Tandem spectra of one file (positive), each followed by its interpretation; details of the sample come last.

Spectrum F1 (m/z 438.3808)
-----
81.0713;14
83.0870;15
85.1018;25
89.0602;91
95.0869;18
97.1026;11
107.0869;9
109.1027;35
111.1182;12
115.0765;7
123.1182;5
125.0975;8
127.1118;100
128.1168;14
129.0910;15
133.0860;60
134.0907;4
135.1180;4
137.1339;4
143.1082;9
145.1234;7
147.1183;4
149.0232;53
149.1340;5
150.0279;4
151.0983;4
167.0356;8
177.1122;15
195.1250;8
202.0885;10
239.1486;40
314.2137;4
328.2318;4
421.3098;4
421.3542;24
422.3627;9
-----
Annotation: C23H52NO6+; most likely C23H48O6 as [M+NH4]+. No structure assigned. Class: Organooxygen compounds. (p = 0.92). Eluted at 6.1 min.
Assigned peaks: 421.3542 C23H49O6+; 239.1486 C10H23O6+; 129.0910 C7H13O2+; 127.1118 C8H15O+; 85.1018 C6H13+
Chance of each structure for C23H48O6 [M+NH4]+: 2-[2-[2-[2-(2-tridecoxyethoxy)ethoxy]ethoxy]ethoxy]ethanol, CCCCCCCCCCCCCOCCOCCOCCOCCOCCO 27%; not listed 73%

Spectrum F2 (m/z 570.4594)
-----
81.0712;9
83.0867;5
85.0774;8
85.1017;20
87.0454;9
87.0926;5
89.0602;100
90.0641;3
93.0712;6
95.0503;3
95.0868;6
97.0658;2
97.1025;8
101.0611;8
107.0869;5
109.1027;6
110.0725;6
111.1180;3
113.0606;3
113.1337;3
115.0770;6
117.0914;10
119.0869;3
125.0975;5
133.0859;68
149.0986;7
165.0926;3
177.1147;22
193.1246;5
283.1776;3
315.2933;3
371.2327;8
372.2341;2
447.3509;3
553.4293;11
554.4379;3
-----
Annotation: Composition C29H64NO9+; not identified further. Class: Organooxygen compounds. (p = 0.98). Eluted at 6.0 min.
Assigned peaks: 553.4293 C29H61O9+; 177.1147 C11H15NO+•; 117.0914 C6H13O2+; 89.0602 C4H9O2+; 85.1017 C6H13+

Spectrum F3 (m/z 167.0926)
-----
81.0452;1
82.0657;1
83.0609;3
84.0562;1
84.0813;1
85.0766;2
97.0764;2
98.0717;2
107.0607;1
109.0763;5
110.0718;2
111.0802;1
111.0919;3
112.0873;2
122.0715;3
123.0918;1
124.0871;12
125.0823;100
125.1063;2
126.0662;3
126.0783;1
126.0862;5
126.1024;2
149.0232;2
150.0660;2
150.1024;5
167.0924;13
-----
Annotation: C7H11N4O+; most likely C7H10N4O as [M+H]+. No structure assigned. Class: Organonitrogen compounds. (p = 0.95). Eluted at 6.0 min.
Assigned peaks: 167.0924 precursor; 125.0823 C5H9N4+; 124.0871 C6H10N3+; 109.0763 C6H9N2+
Chance of each structure for C7H10N4O [M+H]+: CC(=O)Nc1nc(C)nc(C)n1 (in silico) 6%; CC(=O)Nc1nnc(C)c(C)n1 (in silico) 5%; N-[6-(methylamino)pyrimidin-4-yl]acetamide, CNc1cc(NC(C)=O)ncn1 4%; not listed 85%

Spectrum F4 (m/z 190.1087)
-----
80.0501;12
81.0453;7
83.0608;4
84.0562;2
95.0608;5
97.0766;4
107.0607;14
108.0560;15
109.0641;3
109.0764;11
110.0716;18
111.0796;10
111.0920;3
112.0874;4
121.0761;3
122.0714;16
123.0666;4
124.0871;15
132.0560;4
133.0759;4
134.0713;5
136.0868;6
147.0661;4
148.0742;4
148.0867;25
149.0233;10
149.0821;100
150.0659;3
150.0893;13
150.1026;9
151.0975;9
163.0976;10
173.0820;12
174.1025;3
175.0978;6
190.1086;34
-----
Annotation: Composition C9H12N5+; not identified further. (p = 0.97). Eluted at 6.0 min.
Assigned peaks: 190.1086 precursor; 173.0820 C9H9N4+; 163.0976 C8H11N4+; 151.0975 C7H11N4+; 150.1026 C8H12N3+; 150.0893 C7H10N4+•; 149.0821 C7H9N4+; 148.0867 C8H10N3+; 136.0868 C7H10N3+; 134.0713 C7H8N3+; 133.0759 C8H9N2+; 124.0871 C6H10N3+; 122.0714 C6H8N3+; 112.0874 C5H10N3+; 110.0716 C5H8N3+; 109.0764 C6H9N2+; 108.0560 C5H6N3+; 107.0607 C6H7N2+; 97.0766 C5H9N2+; 95.0608 C5H7N2+; 83.0608 C4H7N2+; 81.0453 C4H5N2+; 80.0501 C5H6N+

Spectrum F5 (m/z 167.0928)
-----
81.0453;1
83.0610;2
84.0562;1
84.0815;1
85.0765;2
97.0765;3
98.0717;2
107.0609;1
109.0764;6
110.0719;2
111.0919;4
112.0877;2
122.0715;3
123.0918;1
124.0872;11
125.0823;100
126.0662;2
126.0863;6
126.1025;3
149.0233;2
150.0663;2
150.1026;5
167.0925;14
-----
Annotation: C7H11N4O+; most likely C7H10N4O as [M+H]+. No structure assigned. Class: Organonitrogen compounds. (p = 0.95). Eluted at 5.9 min.
Assigned peaks: 167.0925 precursor; 125.0823 C5H9N4+; 124.0872 C6H10N3+; 109.0764 C6H9N2+
Chance of each structure for C7H10N4O [M+H]+: CC(=O)Nc1nc(C)nc(C)n1 (in silico) 6%; CC(=O)Nc1nnc(C)c(C)n1 (in silico) 5%; N-[6-(methylamino)pyrimidin-4-yl]acetamide, CNc1cc(NC(C)=O)ncn1 4%; not listed 85%

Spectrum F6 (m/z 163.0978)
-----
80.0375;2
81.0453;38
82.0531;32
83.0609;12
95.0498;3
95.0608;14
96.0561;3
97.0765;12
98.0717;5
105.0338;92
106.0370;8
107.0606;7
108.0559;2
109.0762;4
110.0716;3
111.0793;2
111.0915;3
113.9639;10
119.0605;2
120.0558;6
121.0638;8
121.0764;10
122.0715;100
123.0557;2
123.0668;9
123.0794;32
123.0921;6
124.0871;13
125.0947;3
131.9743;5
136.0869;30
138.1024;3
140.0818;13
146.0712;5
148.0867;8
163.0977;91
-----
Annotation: Composition C8H11N4+; not identified further. (p = 1.00). Eluted at 6.0 min.
Assigned peaks: 163.0977 precursor; 146.0712 C8H8N3+; 136.0869 C7H10N3+; 124.0871 C6H10N3+; 122.0715 C6H8N3+; 121.0764 C7H9N2+; 120.0558 C6H6N3+; 109.0762 C6H9N2+; 107.0606 C6H7N2+; 98.0717 C4H8N3+; 97.0765 C5H9N2+; 95.0608 C5H7N2+; 83.0609 C4H7N2+; 81.0453 C4H5N2+

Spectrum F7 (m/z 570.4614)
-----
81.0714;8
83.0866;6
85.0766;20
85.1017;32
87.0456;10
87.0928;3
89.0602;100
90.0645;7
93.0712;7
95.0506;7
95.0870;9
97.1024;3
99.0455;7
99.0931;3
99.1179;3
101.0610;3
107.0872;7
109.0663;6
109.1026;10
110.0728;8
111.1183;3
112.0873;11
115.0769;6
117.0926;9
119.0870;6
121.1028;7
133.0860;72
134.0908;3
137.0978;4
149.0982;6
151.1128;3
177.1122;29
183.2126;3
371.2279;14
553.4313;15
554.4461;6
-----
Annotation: C29H64NO9+; most likely C29H60O9 as [M+NH4]+. No structure assigned. Class: Organooxygen compounds. (p = 0.93). Eluted at 6.1 min.
Assigned peaks: 553.4313 C29H61O9+; 371.2279 C16H35O9+; 177.1122 C8H17O4+; 89.0602 C4H9O2+; 85.1017 C6H13+
Chance of each structure for C29H60O9 [M+NH4]+: CCCCCCCCCCCCCOCCOCCOCCOCCOCCOCCOCCOCCO 30%; CC(C)CCCCCCCCCCOCCOCCOCCOCCOCCOCCOCCOCCO 7%; not listed 63%

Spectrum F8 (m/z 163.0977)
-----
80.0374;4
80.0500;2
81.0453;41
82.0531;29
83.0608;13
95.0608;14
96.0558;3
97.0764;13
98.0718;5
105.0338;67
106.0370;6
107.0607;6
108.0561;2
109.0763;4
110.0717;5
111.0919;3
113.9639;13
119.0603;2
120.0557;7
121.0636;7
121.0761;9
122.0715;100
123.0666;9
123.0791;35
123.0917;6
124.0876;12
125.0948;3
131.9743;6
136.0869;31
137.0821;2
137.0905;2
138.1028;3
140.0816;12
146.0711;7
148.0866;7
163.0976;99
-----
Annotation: Composition C8H11N4+; not identified further. (p = 1.00). Eluted at 6.1 min.
Assigned peaks: 163.0976 precursor; 146.0711 C8H8N3+; 136.0869 C7H10N3+; 124.0876 C6H10N3+; 122.0715 C6H8N3+; 121.0761 C7H9N2+; 120.0557 C6H6N3+; 110.0717 C5H8N3+; 109.0763 C6H9N2+; 107.0607 C6H7N2+; 98.0718 C4H8N3+; 97.0764 C5H9N2+; 95.0608 C5H7N2+; 83.0608 C4H7N2+; 81.0453 C4H5N2+

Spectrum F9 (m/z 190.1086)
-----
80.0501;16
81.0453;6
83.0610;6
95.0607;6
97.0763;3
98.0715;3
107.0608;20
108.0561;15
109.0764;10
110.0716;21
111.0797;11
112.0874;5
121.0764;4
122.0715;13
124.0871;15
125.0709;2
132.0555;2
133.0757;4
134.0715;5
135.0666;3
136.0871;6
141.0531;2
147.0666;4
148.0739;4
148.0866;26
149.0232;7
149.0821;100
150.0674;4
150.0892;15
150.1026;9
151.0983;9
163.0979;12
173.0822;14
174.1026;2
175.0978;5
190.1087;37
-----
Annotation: Composition C9H12N5+; not identified further. (p = 0.97). Eluted at 6.2 min.
Assigned peaks: 190.1087 precursor; 173.0822 C9H9N4+; 163.0979 C8H11N4+; 151.0983 C7H11N4+; 150.1026 C8H12N3+; 150.0892 C7H10N4+•; 149.0821 C7H9N4+; 148.0866 C8H10N3+; 136.0871 C7H10N3+; 134.0715 C7H8N3+; 133.0757 C8H9N2+; 124.0871 C6H10N3+; 122.0715 C6H8N3+; 121.0764 C7H9N2+; 112.0874 C5H10N3+; 110.0716 C5H8N3+; 109.0764 C6H9N2+; 108.0561 C5H6N3+; 107.0608 C6H7N2+; 95.0607 C5H7N2+; 83.0610 C4H7N2+; 81.0453 C4H5N2+; 80.0501 C5H6N+

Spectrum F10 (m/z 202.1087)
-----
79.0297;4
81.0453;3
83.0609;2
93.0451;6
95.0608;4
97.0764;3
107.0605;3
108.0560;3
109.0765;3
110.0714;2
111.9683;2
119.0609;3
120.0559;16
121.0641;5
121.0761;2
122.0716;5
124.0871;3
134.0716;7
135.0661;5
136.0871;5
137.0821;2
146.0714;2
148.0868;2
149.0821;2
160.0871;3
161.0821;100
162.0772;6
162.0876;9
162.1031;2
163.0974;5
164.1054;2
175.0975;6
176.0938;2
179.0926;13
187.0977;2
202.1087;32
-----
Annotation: Composition C10H12N5+; not identified further. (p = 0.99). Eluted at 6.0 min.
Assigned peaks: 202.1087 precursor; 175.0975 C9H11N4+; 163.0974 C8H11N4+; 162.0772 C7H8N5+; 161.0821 C8H9N4+; 136.0871 C7H10N3+; 134.0716 C7H8N3+; 122.0716 C6H8N3+; 120.0559 C6H6N3+; 93.0451 C5H5N2+; 79.0297 C4H3N2+

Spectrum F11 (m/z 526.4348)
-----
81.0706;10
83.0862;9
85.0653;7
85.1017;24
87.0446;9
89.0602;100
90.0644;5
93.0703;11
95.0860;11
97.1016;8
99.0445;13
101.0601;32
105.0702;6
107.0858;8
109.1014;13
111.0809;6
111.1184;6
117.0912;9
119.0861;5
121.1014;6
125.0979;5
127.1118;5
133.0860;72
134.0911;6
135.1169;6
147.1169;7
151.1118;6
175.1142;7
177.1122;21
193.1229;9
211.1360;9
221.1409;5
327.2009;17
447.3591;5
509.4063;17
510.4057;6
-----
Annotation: C27H60NO8+; most likely C27H56O8 as [M+NH4]+. No structure assigned. Class: Organooxygen compounds. (p = 0.90). Eluted at 5.8 min.
Assigned peaks: 509.4063 C27H57O8+; 327.2009 C14H31O8+; 193.1229 C12H17O2+; 151.1118 C10H15O+; 147.1169 C11H15+; 135.1169 C10H15+; 127.1118 C8H15O+; 119.0861 C9H11+; 117.0912 C6H13O2+; 111.0809 C7H11O+; 109.1014 C8H13+; 107.0858 C8H11+; 105.0702 C8H9+; 101.0601 C5H9O2+; 99.0445 C5H7O2+; 97.1016 C7H13+; 95.0860 C7H11+; 93.0703 C7H9+; 87.0446 C4H7O2+; 85.1017 C6H13+; 85.0653 C5H9O+; 83.0862 C6H11+; 81.0706 C6H9+
Chance of each structure for C27H56O8 [M+NH4]+: CCCCCCCCCCCCCOCCOCCOCCOCCOCCOCCOCCO 30%; CC(C)CCCCCCCCCCOCCOCCOCCOCCOCCOCCOCCO 16%; not listed 54%

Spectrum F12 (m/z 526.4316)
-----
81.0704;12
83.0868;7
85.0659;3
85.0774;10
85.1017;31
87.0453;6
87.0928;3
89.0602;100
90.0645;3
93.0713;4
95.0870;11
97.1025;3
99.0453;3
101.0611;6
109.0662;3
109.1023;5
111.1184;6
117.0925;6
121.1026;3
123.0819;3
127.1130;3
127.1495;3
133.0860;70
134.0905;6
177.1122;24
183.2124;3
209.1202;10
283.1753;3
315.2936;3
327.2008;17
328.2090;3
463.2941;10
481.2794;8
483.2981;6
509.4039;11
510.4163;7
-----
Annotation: C27H60NO8+; most likely C27H56O8 as [M+NH4]+. No structure assigned. Class: Organooxygen compounds. (p = 0.93). Eluted at 6.1 min.
Assigned peaks: 509.4039 C27H57O8+; 327.2008 C14H31O8+; 85.1017 C6H13+; 81.0704 C6H9+
Chance of each structure for C27H56O8 [M+NH4]+: CCCCCCCCCCCCCOCCOCCOCCOCCOCCOCCOCCO 30%; CC(C)CCCCCCCCCCOCCOCCOCCOCCOCCOCCOCCO 16%; not listed 54%

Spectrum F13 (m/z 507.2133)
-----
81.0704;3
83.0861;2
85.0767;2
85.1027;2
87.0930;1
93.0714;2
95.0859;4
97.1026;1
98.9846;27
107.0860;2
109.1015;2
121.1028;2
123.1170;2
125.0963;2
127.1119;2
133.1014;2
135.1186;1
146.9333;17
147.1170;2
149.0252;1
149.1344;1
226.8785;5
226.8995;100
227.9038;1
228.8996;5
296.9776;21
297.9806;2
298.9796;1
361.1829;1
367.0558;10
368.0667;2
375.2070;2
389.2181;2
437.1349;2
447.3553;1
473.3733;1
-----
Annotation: Unassigned. Eluted at 5.9 min.

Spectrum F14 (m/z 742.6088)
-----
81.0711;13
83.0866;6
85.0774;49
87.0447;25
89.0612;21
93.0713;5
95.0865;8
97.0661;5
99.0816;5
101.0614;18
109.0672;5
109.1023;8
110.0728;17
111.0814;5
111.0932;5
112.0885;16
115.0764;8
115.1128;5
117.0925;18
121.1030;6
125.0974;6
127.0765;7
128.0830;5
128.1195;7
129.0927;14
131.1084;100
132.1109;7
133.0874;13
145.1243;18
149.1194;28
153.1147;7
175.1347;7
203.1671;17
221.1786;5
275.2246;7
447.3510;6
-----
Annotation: No confident match or formula. Eluted at 6.1 min.

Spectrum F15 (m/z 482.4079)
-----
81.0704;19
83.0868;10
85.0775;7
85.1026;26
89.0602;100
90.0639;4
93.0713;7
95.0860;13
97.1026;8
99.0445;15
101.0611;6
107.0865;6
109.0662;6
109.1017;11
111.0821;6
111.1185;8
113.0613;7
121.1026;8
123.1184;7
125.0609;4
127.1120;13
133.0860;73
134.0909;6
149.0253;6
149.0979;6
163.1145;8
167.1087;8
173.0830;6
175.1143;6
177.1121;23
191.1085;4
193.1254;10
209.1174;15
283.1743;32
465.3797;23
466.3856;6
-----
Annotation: C25H56NO7+; most likely C25H52O7 as [M+NH4]+. No structure assigned. Class: Organooxygen compounds. (p = 0.93). Eluted at 6.0 min.
Assigned peaks: 465.3797 C25H53O7+; 283.1743 C12H27O7+; 209.1174 C12H17O3+; 127.1120 C8H15O+; 109.1017 C8H13+; 107.0865 C8H11+; 99.0445 C5H7O2+; 95.0860 C7H11+; 81.0704 C6H9+
Chance of each structure for C25H52O7 [M+NH4]+: CCCCCCCCCCCCCOCCOCCOCCOCCOCCOCCO 30%; CC(C)CCCCCCCCCCOCCOCCOCCOCCOCCOCCO 9%; not listed 61%

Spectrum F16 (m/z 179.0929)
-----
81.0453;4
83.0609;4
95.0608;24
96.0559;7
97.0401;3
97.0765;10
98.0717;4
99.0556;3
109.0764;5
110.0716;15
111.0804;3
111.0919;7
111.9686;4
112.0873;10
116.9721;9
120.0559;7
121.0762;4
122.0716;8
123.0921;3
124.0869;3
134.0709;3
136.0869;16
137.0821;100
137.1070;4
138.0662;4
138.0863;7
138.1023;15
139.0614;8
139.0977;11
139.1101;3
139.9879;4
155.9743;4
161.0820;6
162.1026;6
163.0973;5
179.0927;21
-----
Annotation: Composition C8H11N4O+; not identified further. (p = 0.96). Eluted at 6.0 min.
Assigned peaks: 179.0927 precursor; 161.0820 C8H9N4+; 139.0614 C5H7N4O+; 138.0662 C6H8N3O+; 137.0821 C6H9N4+; 136.0869 C7H10N3+; 122.0716 C6H8N3+; 120.0559 C6H6N3+; 112.0873 C5H10N3+; 111.0919 C6H11N2+; 110.0716 C5H8N3+; 109.0764 C6H9N2+; 97.0765 C5H9N2+; 96.0559 C4H6N3+; 95.0608 C5H7N2+; 83.0609 C4H7N2+

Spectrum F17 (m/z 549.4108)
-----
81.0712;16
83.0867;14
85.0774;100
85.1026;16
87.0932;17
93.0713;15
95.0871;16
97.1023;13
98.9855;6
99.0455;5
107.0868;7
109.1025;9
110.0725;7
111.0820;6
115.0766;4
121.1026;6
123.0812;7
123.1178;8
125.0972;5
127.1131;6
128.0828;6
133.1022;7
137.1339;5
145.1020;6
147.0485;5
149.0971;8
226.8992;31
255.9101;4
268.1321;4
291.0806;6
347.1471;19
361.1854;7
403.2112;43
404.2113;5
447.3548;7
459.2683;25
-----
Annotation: Not annotated. Eluted at 6.1 min.

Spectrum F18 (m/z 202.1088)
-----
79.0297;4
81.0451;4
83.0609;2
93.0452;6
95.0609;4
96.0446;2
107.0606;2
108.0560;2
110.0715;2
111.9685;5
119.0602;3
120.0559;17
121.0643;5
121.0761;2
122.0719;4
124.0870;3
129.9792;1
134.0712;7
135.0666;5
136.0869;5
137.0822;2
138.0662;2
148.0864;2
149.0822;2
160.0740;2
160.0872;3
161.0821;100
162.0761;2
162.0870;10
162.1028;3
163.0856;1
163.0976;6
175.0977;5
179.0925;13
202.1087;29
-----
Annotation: Composition C10H12N5+; not identified further. (p = 0.99). Eluted at 6.1 min.
Assigned peaks: 202.1087 precursor; 175.0977 C9H11N4+; 163.0976 C8H11N4+; 161.0821 C8H9N4+; 136.0869 C7H10N3+; 134.0712 C7H8N3+; 122.0719 C6H8N3+; 120.0559 C6H6N3+; 93.0452 C5H5N2+

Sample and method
Listed for the study as a whole: Homo sapiens, environmental samples
Acquired on: Orbitrap (Q-Exactive)
Study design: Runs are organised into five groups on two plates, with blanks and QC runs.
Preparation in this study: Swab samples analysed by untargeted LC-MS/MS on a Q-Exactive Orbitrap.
This injection: material: swab
Repository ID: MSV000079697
